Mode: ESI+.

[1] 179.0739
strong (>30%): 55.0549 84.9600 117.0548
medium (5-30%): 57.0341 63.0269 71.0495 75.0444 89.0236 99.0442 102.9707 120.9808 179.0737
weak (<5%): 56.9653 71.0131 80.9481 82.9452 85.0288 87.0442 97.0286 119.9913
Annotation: Assigned ions: 117.0548 C5H9O3+, 57.0341 C3H5O+, 55.0549 C4H7+. Ion C7H15O3S+, likely [M]+ of C7H15O3S; structure open. Class: Fatty Acyls. RT 24 s.
Structure candidates for C7H15O3S [M]+, most likely first: (4-carboxy-3-hydroxybutyl)-dimethylsulfanium, C[S+](C)CCC(O)CC(=O)O: 26%; COC(=O)C(O)CC[S+](C)C (in silico): 12%; 4-dimethylsulfonio-2-methoxybutyrate, COC(CC[S+](C)C)C(=O)O: 8%; not listed: 54%

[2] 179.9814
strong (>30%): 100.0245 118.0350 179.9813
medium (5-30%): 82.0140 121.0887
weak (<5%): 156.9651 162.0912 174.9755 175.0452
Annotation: Not annotated. RT 28 s.

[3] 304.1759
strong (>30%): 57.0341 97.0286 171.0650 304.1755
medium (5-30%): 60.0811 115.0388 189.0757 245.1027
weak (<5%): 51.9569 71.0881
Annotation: Ion formula C14H26NO6+; adduct and structure open. RT 115 s.

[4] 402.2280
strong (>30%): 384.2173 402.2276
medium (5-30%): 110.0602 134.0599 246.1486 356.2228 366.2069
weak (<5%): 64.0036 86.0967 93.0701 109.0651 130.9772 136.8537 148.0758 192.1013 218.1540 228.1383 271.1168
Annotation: Level 3: C23H31NO5 | [M+H]+ | C=CC1=CC2C3OC4(CCC(O4)C(C)CC(=O)C3O)CC(O)C3=NCCC32CC1 or isomer. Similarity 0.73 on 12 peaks. RT 189 s.

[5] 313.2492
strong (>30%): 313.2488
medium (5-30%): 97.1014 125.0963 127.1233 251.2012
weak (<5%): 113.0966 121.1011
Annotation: Best ion formula, uncertain: C17H33N2O3+. RT 249 s.

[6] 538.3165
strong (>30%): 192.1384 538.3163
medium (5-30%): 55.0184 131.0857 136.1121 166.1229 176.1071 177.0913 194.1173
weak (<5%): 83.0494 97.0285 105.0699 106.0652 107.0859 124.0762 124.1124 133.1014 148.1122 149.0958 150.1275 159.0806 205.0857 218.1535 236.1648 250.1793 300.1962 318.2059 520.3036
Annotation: Fragments: 194.1173 C11H16NO2+, 192.1384 C12H18NO+, 177.0913 C11H13O2+, 176.1071 C11H14NO+, 166.1229 C10H16NO+, 136.1121 C9H14N+. Precursor ion composition C32H44NO6+; no structure assigned. RT 257 s.

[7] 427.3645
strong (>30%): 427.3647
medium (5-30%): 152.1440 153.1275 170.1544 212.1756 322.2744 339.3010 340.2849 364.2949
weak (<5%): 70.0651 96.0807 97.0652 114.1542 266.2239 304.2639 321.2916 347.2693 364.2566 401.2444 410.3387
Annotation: Main product ions: 322.2744 C20H36NO2+, 170.1544 C10H20NO+. Best ion formula, uncertain: C23H47N4O3+. RT 260 s.

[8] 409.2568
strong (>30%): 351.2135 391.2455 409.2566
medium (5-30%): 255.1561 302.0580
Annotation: Ion formula C21H38NaO6+; adduct and structure open. RT 300 s.

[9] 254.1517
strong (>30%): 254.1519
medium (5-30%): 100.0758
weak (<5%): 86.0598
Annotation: Ion C15H21NNaO+, likely [M+Na]+ of C15H21NO; structure open. Class: Benzene and substituted derivatives. This ion alone may not settle the call. RT 313 s.

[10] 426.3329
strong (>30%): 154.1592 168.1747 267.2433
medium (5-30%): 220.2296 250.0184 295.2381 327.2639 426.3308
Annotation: Main product ions: 267.2433 C16H31N2O+, 168.1747 C11H22N+, 154.1592 C10H20N+. Ion formula C23H44N3O4+; adduct and structure open. RT 324 s.

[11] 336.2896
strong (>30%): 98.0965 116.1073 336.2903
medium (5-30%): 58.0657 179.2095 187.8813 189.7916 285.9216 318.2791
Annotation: Ion C21H38NO2+, likely [M+H]+ of C21H37NO2; structure open. RT 342 s.

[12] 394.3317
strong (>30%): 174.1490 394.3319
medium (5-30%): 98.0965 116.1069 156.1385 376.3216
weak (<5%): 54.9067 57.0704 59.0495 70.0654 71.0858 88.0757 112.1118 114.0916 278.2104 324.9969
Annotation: Main product ions: 376.3216 C24H42NO2+, 174.1490 C9H20NO2+, 156.1385 C9H18NO+, 116.1069 C6H14NO+, 98.0965 C6H12N+, 70.0654 C4H8N+. Ion C24H44NO3+, likely [M+H]+ of C24H43NO3; structure open. RT 350 s.

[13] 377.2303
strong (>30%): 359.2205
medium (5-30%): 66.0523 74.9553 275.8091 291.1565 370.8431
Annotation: Ion formula C20H34NaO5+; adduct and structure open. RT 353 s.

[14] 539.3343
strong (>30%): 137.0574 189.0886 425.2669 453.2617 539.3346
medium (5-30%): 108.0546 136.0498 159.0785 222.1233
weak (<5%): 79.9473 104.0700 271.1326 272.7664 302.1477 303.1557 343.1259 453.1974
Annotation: Ion C31H48NaO6+, likely [M+Na]+ of C31H48O6; structure open. RT 360 s.

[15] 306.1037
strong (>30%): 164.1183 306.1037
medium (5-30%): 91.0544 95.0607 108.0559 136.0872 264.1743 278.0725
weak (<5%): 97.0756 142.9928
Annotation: Level 3: C11H20N3O3PS | [M+H]+ | CCN(CC)c1nc(C)cc(OP(=S)(OC)OC)n1 or isomer. Belongs to Organic acids and derivatives > Organic thiophosphoric acids and derivatives. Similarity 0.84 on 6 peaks. RT 362 s.

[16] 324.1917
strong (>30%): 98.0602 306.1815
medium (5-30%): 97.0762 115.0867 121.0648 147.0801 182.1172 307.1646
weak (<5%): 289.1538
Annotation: Ion C16H26N3O4+, likely [M+H]+ of C16H25N3O4; structure open. RT 364 s.

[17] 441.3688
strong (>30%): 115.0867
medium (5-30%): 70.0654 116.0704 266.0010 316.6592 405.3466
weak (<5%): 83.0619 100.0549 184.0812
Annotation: Ion C25H49N2O4+, likely [M+H]+ of C25H48N2O4; structure open. Class: Carboxylic acids and derivatives. RT 377 s.

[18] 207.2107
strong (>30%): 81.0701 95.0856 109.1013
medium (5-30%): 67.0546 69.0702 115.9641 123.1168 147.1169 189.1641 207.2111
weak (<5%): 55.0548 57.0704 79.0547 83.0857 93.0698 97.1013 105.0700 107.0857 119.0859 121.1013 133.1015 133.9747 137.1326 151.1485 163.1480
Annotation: Ion formula C15H27+; adduct and structure open. RT 386 s.

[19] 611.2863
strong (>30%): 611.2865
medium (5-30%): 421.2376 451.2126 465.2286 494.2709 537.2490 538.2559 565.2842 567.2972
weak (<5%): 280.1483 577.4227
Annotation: Assigned ions: 567.2972 C34H39N4O4+, 537.2490 C32H33N4O4+, 494.2709 C33H36NO3+. Ion C35H39N4O6+, likely [M+H]+ of C35H38N4O6; structure open. Class: Tetrapyrroles and derivatives. RT 393 s.
Structure candidates for C35H38N4O6 [M+H]+, most likely first: CCC1=C(C)C2=NC1=CC1=NC(=C(CC(=O)OC)C3=NC(=CC4=NC(=C2)C(CC)=C4C)C(C)C3CCC(=O)O)C(C(=O)O)=C1C (in silico): 6%; CCC1c2cc3[nH]c4c(c3C)C(=O)C(C(=O)O)c4c3nc(cc4[nH]c(cc(n2)C1C)c(C(C)=O)c4C)C(C)C3CCC(=O)OC: 6%; not listed: 88%

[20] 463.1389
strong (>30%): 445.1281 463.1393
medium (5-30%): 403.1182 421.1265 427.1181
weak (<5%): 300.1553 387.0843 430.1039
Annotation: Ion C26H23O8+, likely [M+H]+ of C26H22O8; structure open. RT 404 s.
Structure candidates for C26H22O8 [M+H]+, most likely first: CC(=O)c1c(C)c(-c2c(C)c(C(C)=O)c(O)c3c(O)cc(O)cc23)c2cc(O)cc(O)c2c1O: 46%; not listed: 54%

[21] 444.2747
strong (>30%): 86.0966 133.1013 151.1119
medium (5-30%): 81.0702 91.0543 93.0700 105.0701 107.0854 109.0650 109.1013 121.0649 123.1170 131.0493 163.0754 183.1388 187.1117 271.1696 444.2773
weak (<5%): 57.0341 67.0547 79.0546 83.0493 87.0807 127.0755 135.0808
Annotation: Best ion formula, uncertain: C26H38NO5+. RT 418 s.

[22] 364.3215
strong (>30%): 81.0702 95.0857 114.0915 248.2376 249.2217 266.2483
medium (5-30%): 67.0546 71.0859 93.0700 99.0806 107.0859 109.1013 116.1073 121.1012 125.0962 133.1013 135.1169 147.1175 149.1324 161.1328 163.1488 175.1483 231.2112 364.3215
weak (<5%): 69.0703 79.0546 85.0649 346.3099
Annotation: Main product ions: 266.2483 C17H32NO+, 249.2217 C17H29O+, 248.2376 C17H30N+, 114.0915 C6H12NO+, 95.0857 C7H11+, 81.0702 C6H9+. Ion formula C23H42NO2+; adduct and structure open. RT 447 s.

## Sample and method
Source given for the study: environmental samples
Acquired on: Q Exactive
Method: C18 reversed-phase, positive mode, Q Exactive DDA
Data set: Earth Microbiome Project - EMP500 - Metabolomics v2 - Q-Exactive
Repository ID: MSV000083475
